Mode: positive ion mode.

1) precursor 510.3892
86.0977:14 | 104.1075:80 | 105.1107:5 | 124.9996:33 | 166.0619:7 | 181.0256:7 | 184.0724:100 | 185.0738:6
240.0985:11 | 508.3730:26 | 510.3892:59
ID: C26H56NO6P, seen as [M+H]+: LPC O-18:0. Branching and the place of the chain on the backbone are not determined. Retention 7.9 min.
Peaks:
m/z 104.1075 C5H14NO+
m/z 124.9996 C2H6O4P+
m/z 166.0619 C5H13NO3P+
m/z 510.3892 precursor

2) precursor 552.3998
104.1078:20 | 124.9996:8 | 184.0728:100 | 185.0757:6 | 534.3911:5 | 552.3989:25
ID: Fragments are those of a lysophosphatidylcholine. Mass fits LPC 20:0, C28H58NO7P, as [M+H]+. The spectrum gives chain length, not branching or attachment site. Retention 8.3 min.
Peaks:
m/z 104.1078 C5H14NO+
m/z 124.9996 C2H6O4P+
m/z 534.3911 C28H57NO6P+ loss of H2O
m/z 552.3989 precursor

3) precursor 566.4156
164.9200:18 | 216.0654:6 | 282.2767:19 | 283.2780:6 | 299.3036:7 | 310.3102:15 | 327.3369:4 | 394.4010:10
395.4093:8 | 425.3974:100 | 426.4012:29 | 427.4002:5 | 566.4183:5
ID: lysophosphatidylethanolamine; LPE 24:0; C29H60NO7P; [M+H]+. The spectrum gives chain length, not branching or attachment site. Retention 9.6 min.
Peaks:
m/z 310.3102 C20H40NO+
m/z 425.3974 C27H53O3+
m/z 566.4183 precursor

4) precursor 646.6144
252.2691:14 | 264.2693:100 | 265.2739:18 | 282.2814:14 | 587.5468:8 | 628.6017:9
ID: [M+H]+ of Cer 18:1;O2/24:2, C42H79NO3 (rule-based lipid annotation). Double-bond positions are not determined. Retention 13.1 min.
Peaks:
m/z 252.2691 C17H34N+
m/z 264.2693 C18H34N+
m/z 282.2814 C18H36NO+
m/z 628.6017 C42H78NO2+ loss of H2O

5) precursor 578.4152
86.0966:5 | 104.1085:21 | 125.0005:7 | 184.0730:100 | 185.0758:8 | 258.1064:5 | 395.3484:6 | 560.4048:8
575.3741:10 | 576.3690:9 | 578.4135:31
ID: Level 3: LPC 22:1 | C30H60NO7P | [M+H]+. The chain is known only by its carbons and double bonds. Retention 8.5 min.
Peaks:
m/z 86.0966 C5H12N+
m/z 125.0005 C2H6O4P+
m/z 560.4048 C30H59NO6P+ loss of H2O
m/z 578.4135 precursor

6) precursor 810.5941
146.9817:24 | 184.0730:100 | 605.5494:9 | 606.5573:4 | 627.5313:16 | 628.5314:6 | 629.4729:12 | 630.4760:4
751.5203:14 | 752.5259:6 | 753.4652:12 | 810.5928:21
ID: The ion is C44H86NNaO8P+. Likely class: Glycerophospholipids. Retention 8.9 min.
Peaks:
m/z 146.9817 C2H5NaO4P+
m/z 751.5203 C41H77NaO8P+ loss of C3H9N
m/z 810.5928 precursor

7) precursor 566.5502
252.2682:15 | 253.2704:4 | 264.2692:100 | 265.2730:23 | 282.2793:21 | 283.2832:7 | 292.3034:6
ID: [M+H]+ of Cer 18:1;O2/18:0, C36H71NO3 (rule-based lipid annotation). Double-bond positions are not determined. Retention 12.1 min.
Peaks:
m/z 252.2682 C17H34N+
m/z 264.2692 C18H34N+
m/z 282.2793 C18H36NO+

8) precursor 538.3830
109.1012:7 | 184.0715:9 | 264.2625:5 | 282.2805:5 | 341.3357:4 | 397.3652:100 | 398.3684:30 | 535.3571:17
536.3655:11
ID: The ion is C27H57NO7P+. Retention 8.8 min.
Peaks:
m/z 109.1012 C8H13+
m/z 282.2805 C18H36NO+
m/z 397.3652 C25H49O3+

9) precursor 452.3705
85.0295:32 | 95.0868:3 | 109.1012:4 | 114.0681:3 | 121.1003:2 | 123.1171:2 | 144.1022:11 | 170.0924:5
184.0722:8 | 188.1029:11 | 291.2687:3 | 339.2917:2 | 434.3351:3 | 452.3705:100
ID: Level 3: CAR 20:2 | C27H49NO4 | [M+H]+. Retention 7.7 min.
Peaks:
m/z 85.0295 C4H5O2+
m/z 95.0868 C7H11+
m/z 109.1012 C8H13+
m/z 121.1003 C9H13+
m/z 123.1171 C9H15+
m/z 144.1022 C7H14NO2+
m/z 291.2687 C20H35O+
m/z 452.3705 precursor

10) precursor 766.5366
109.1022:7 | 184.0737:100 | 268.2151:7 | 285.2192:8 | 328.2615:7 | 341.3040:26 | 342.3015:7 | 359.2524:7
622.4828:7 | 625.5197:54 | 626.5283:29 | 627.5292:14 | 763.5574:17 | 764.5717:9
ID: The ion is C43H77NO8P+. Likely class: Glycerophospholipids. Retention 10.2 min.
Peaks:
m/z 109.1022 C8H13+
m/z 285.2192 C20H29O+
m/z 341.3040 C21H41O3+
m/z 342.3015 C20H40NO3+
m/z 625.5197 C41H69O4+
m/z 626.5283 C37H73NO4P+

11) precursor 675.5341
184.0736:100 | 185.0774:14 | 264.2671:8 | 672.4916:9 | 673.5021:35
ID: Ion C37H76N2O6P+, likely [M+H]+ of C37H75N2O6P; structure open. Likely class: Sphingolipids. Retention 10.5 min.
Peaks:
m/z 264.2671 C18H34N+

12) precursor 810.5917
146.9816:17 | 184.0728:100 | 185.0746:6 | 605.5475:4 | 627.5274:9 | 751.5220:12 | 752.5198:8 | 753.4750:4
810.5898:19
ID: The ion is C44H86NNaO8P+. Retention 8.9 min.
Peaks:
m/z 146.9816 C2H5NaO4P+
m/z 751.5220 C41H77NaO8P+ loss of C3H9N
m/z 752.5198 C40H76NNaO8P+ loss of C4H10
m/z 810.5898 precursor

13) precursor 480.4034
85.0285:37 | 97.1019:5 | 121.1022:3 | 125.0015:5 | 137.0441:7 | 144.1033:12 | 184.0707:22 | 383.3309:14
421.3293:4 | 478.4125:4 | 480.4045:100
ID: [M+H]+ of CAR 22:2, C29H53NO4 (rule-based lipid annotation). Retention 8.3 min.
Peaks:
m/z 85.0285 C4H5O2+
m/z 97.1019 C7H13+
m/z 121.1022 C9H13+
m/z 383.3309 C27H43O+ loss of C2H11NO3
m/z 421.3293 C26H45O4+ loss of C3H9N
m/z 480.4045 precursor

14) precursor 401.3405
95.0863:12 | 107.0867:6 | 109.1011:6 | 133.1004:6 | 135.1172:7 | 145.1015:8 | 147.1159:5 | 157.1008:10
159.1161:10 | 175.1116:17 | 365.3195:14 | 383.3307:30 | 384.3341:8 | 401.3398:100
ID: Ion C27H45O2+, likely [M+H]+ of C27H44O2; structure open. Retention 9.4 min.
Peaks:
m/z 95.0863 C7H11+
m/z 107.0867 C8H11+
m/z 109.1011 C8H13+
m/z 133.1004 C10H13+
m/z 135.1172 C10H15+
m/z 145.1015 C11H13+
m/z 147.1159 C11H15+
m/z 157.1008 C12H13+
m/z 159.1161 C12H15+
m/z 175.1116 C12H15O+
m/z 365.3195 C27H41+ loss of 2 H2O
m/z 383.3307 C27H43O+ loss of H2O
m/z 401.3398 precursor
Structure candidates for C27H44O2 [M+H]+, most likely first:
CC(C)CCCC(C)C1CCC2C3CC(O)C4=CC(=O)CCC4(C)C3CCC12C 0.15
CC(C)CCCC(C)C1CCC2C3CCC45OC4C(=O)CCC5(C)C3CCC12C 0.08
CC(C)CCCC(C)C1CCC2C3C(O)CC4=CCC(=O)CC4(C)C3CCC12C 0.07
not listed 0.70

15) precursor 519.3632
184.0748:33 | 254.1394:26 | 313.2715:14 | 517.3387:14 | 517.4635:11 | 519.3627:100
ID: Unknown. Retention 8.9 min.

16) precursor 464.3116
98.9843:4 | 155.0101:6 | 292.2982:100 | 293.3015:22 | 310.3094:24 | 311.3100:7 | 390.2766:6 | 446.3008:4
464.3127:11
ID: Lipid LPE O-18:2 (C23H46NO6P, [M+H]+), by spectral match. Retention 7.3 min.
Peaks:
m/z 155.0101 C3H8O5P+
m/z 292.2982 C20H38N+
m/z 310.3094 C20H40NO+
m/z 390.2766 C20H41NO4P+ loss of C3H6O2
m/z 446.3008 C23H45NO5P+ loss of H2O
m/z 464.3127 precursor

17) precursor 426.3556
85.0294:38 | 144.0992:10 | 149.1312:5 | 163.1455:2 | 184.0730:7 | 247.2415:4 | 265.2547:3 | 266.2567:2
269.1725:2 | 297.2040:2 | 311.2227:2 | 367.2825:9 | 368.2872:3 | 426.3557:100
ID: C25H47NO4, [M+H]+: CAR 18:1 or an isomer (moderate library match). Retention 7.5 min.
Peaks:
m/z 85.0294 C4H5O2+
m/z 247.2415 C18H31+
m/z 265.2547 C18H33O+
m/z 311.2227 C18H31O4+
m/z 367.2825 C22H39O4+ loss of C3H9N
m/z 426.3557 precursor

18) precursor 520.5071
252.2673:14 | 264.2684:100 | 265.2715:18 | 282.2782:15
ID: [M+H-H2O]+ of Cer 18:1;O2/16:0, C34H67NO3 (rule-based lipid annotation). Double-bond positions are not determined. Retention 11.3 min.
Peaks:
m/z 252.2673 C17H34N+
m/z 264.2684 C18H34N+
m/z 282.2782 C18H36NO+

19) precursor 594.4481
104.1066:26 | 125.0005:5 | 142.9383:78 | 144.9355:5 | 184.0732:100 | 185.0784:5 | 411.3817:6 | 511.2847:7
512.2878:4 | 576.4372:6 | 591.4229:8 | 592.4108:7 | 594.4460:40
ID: Fragments are those of a lysophosphatidylcholine. Mass fits LPC 23:0, C31H64NO7P, as [M+H]+. The spectrum gives chain length, not branching or attachment site. Retention 9.6 min.
Peaks:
m/z 104.1066 C5H14NO+
m/z 125.0005 C2H6O4P+
m/z 411.3817 C26H51O3+
m/z 576.4372 C31H63NO6P+ loss of H2O
m/z 594.4460 precursor

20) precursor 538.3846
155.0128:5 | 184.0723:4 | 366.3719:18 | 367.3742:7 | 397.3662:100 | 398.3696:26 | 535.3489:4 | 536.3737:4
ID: Lipid: LPE 22:0 (C27H56NO7P, [M+H]+). Retention 8.9 min.
Peaks:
m/z 366.3719 C24H48NO+
m/z 397.3662 C25H49O3+

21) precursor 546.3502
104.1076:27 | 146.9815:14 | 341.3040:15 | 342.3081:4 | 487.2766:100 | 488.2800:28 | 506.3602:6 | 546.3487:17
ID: [M+Na]+ of LPC 18:0, C26H54NO7P; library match, given at the level the spectrum supports. Retention 7.6 min.
Peaks:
m/z 104.1076 C5H14NO+
m/z 146.9815 C2H5NaO4P+
m/z 341.3040 C21H41O3+
m/z 487.2766 C23H45NaO7P+ loss of C3H9N

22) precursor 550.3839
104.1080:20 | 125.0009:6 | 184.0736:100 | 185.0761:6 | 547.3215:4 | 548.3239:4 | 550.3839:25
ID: [M+H]+ of LPC 20:1, C28H56NO7P (rule-based lipid annotation). Double-bond position and branching are not determined. Retention 7.8 min.
Peaks:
m/z 104.1080 C5H14NO+
m/z 125.0009 C2H6O4P+
m/z 550.3839 precursor

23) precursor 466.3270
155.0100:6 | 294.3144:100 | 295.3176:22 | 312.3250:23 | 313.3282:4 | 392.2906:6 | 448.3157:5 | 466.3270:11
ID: Ion C23H49NO6P+, likely [M+H]+ of C23H48NO6P; structure open. Retention 7.8 min.
Peaks:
m/z 155.0100 C3H8O5P+
m/z 294.3144 C20H40N+
m/z 312.3250 C20H42NO+
m/z 392.2906 C20H43NO4P+ loss of C3H6O2
m/z 448.3157 C23H47NO5P+ loss of H2O
m/z 466.3270 precursor
Structure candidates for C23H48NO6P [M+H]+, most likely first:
CCCCCCCCC=CCCCCCCCCNCCOP(=O)(O)OCC(O)CO (in silico) 0.09
not listed 0.91

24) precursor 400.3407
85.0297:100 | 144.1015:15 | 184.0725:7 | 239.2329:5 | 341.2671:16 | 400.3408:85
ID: Level 3: CAR 16:0 | C23H45NO4 | [M+H]+. Retention 7.4 min.
Peaks:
m/z 85.0297 C4H5O2+
m/z 144.1015 C7H14NO2+
m/z 341.2671 C20H37O4+ loss of C3H9N
m/z 400.3408 precursor

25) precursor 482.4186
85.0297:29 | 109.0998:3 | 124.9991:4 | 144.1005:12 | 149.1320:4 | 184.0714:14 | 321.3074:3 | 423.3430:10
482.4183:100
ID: acylcarnitine; CAR 22:1; C29H55NO4; [M+H]+. Retention 8.7 min.
Peaks:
m/z 85.0297 C4H5O2+
m/z 149.1320 C11H17+
m/z 482.4183 precursor

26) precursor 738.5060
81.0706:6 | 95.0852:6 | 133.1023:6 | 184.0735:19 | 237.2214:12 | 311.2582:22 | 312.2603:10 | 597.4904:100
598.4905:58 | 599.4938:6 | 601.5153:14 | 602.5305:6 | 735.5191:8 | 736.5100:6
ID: The ion is C41H73NO8P+. Retention 10.4 min.
Peaks:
m/z 81.0706 C6H9+
m/z 95.0852 C7H11+
m/z 133.1023 C10H13+
m/z 237.2214 C16H29O+
m/z 311.2582 C19H35O3+
m/z 597.4904 C39H65O4+

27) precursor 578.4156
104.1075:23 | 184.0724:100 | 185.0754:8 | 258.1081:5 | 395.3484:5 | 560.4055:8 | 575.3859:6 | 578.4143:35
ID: Level 3: LPC 22:1 | C30H60NO7P | [M+H]+. The chain is known only by its carbons and double bonds. Retention 8.5 min.
Peaks:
m/z 104.1075 C5H14NO+
m/z 258.1081 C8H21NO6P+
m/z 560.4055 C30H59NO6P+ loss of H2O
m/z 578.4143 precursor

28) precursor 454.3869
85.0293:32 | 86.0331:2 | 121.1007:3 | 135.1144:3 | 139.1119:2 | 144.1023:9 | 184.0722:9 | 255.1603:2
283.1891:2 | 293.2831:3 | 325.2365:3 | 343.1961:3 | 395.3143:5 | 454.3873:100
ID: acylcarnitine; CAR 20:1; C27H51NO4; [M+H]+. The chain is known only by its carbons and double bonds. Retention 8.1 min.
Peaks:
m/z 85.0293 C4H5O2+
m/z 121.1007 C9H13+
m/z 139.1119 C9H15O+
m/z 144.1023 C7H14NO2+
m/z 255.1603 C14H23O4+
m/z 283.1891 C16H27O4+
m/z 293.2831 C20H37O+
m/z 325.2365 C19H33O4+
m/z 395.3143 C24H43O4+ loss of C3H9N

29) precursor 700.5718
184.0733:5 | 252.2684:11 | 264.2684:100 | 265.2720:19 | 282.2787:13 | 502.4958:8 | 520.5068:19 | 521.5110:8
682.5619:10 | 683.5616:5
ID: hexosylceramide; HexCer 18:1;O2/16:0; C40H77NO8; [M+H]+. Retention 10.4 min.
Peaks:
m/z 252.2684 C17H34N+
m/z 264.2684 C18H34N+
m/z 282.2787 C18H36NO+
m/z 502.4958 C34H64NO+
m/z 520.5068 C34H66NO2+
m/z 682.5619 C40H76NO7+ loss of H2O

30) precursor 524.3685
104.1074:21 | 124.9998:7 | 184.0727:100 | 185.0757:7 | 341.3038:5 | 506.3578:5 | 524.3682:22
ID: Fragments are those of a lysophosphatidylcholine. Mass fits LPC 18:0, C26H54NO7P, as [M+H]+. Retention 7.6 min.
Peaks:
m/z 104.1074 C5H14NO+
m/z 124.9998 C2H6O4P+
m/z 341.3038 C21H41O3+
m/z 506.3578 C26H53NO6P+ loss of H2O
m/z 524.3682 precursor

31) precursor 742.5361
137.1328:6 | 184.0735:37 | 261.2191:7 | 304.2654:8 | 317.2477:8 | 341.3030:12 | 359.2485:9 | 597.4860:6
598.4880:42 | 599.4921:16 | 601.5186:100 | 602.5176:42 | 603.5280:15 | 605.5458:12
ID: The ion is C41H77NO8P+. Retention 10.2 min.
Peaks:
m/z 137.1328 C10H17+
m/z 304.2654 C20H34NO+
m/z 317.2477 C21H33O2+
m/z 341.3030 C21H41O3+
m/z 601.5186 C39H69O4+
m/z 602.5176 C38H68NO4+

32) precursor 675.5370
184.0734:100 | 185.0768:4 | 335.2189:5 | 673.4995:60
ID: Lipid: SM 32:1;O2 (C37H75N2O6P, [M+H]+). Only the total of carbons and double bonds is known. Retention 10.3 min.

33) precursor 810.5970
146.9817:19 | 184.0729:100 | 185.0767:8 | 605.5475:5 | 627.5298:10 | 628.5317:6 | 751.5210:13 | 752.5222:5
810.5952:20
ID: The ion is C44H86NNaO8P+. Retention 9.8 min.
Peaks:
m/z 146.9817 C2H5NaO4P+
m/z 751.5210 C41H77NaO8P+ loss of C3H9N

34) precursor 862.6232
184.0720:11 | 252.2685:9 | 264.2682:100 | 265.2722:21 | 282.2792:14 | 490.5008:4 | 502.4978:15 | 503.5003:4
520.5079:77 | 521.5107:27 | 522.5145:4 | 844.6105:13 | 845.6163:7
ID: C46H87NO13, seen as [M+H]+: Hex2Cer 18:1;O2/16:0. Retention 10.0 min.
Peaks:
m/z 252.2685 C17H34N+
m/z 264.2682 C18H34N+
m/z 282.2792 C18H36NO+
m/z 490.5008 C33H64NO+
m/z 502.4978 C34H64NO+
m/z 520.5079 C34H66NO2+

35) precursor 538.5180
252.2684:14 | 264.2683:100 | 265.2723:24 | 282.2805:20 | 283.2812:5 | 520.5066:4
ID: Head-group and chain ions give ceramide: Cer 18:1;O2/16:0, C34H67NO3, [M+H]+. Double-bond positions are not determined. Retention 11.3 min.
Peaks:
m/z 252.2684 C17H34N+
m/z 264.2683 C18H34N+
m/z 282.2805 C18H36NO+
m/z 520.5066 C34H66NO2+ loss of H2O

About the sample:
Source given for the study: food metagenome
Instrument: maXis
Sample metadata: method: C18 RP-UHPLC, positive mode, Bruker maXis Impact; extract: ethanol; setting: food; food type: Chicken_NS_as_to_part_roasted_broiled_or_baked_NS_as_to_skin_eaten; material: broiler chicken
Project: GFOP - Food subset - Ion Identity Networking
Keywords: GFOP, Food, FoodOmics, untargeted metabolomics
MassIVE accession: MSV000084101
